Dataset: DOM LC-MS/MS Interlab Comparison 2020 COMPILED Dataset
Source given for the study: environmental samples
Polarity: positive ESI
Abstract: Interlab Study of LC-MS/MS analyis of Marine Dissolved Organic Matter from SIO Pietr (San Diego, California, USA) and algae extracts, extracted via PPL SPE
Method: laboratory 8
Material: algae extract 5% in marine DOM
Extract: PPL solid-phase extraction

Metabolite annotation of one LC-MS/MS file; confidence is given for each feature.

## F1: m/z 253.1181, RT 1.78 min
strong (>30%): 60.0451 [C2H6NO+] 120.0809 [C8H10N+] 136.0757 [C8H10NO+] 166.0862 [C9H12NO2+ loss of C3H5NO2] 179.0702 [C10H11O3+ loss of C2H6N2O] 193.0970 [C10H13N2O2+ loss of C2H4O2] 196.0968 [C10H14NO3+ loss of C2H3NO] 215.1290 253.1176 [C12H17N2O4+ (precursor)]
medium (5-30%): 137.0598 [C8H9O2+] 203.0809 [C11H11N2O2+ loss of CH6O2] 207.1127 [C11H15N2O2+ loss of CH2O2] 215.1160 221.0921 [C11H13N2O3+ loss of CH4O] 221.1278 235.1064
weak (<5%): 119.0491 [C8H7O+] 208.1327 235.1436
Assignment: Ion C12H17N2O4+, likely [M+H]+ of C12H16N2O4; structure open. Likely class: Carboxylic acids and derivatives.
Chance of each structure for C12H16N2O4 [M+H]+: 0.17 COC(=O)C(Cc1ccc(O)cc1)NC(=O)CN; 0.83 not listed

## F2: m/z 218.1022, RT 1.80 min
strong (>30%): 126.0551 [C6H8NO2+ loss of C3H8O3] 138.0549 [C7H8NO2+ loss of C2H8O3] 168.0654 [C8H10NO3+ loss of CH6O2] 218.1022 [C9H16NO5+ (precursor)]
medium (5-30%): 60.0452 [C2H6NO+] 74.0607 [C3H8NO+] 83.0496 [C5H7O+] 84.0449 [C4H6NO+] 86.0970 [C5H12N+] 87.1003 96.0449 [C5H6NO+] 98.0605 [C5H8NO+] 111.0443 [C6H7O2+] 113.0600 [C6H9O2+] 118.0499 [C4H8NO3+] 128.0706 [C6H10NO2+ loss of C3H6O3] 140.0705 [C7H10NO2+ loss of C2H6O3] 141.0546 [C7H9O3+ loss of C2H7NO2] 144.0656 [C6H10NO3+ loss of C3H6O2] 151.0751 158.0810 [C7H12NO3+ loss of C2H4O2] 172.0867 176.0915 [C7H14NO4+ loss of C2H2O] 182.0811 [C9H12NO3+ loss of 2 H2O] 186.0759 [C8H12NO4+ loss of CH4O] 186.1126 200.0916 [C9H14NO4+ loss of H2O] 200.1064
Assignment: The ion is C9H16NO5+. Possibly formed in the source.

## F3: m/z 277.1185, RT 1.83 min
strong (>30%): 231.1127 [C13H15N2O2+ loss of CH2O2] 259.1076 [C14H15N2O3+ loss of H2O] 277.1176 [C14H17N2O4+ (precursor)]
weak (<5%): 233.1279 [C13H17N2O2+ loss of CO2] 259.1434
Assignment: The ion is C14H17N2O4+.
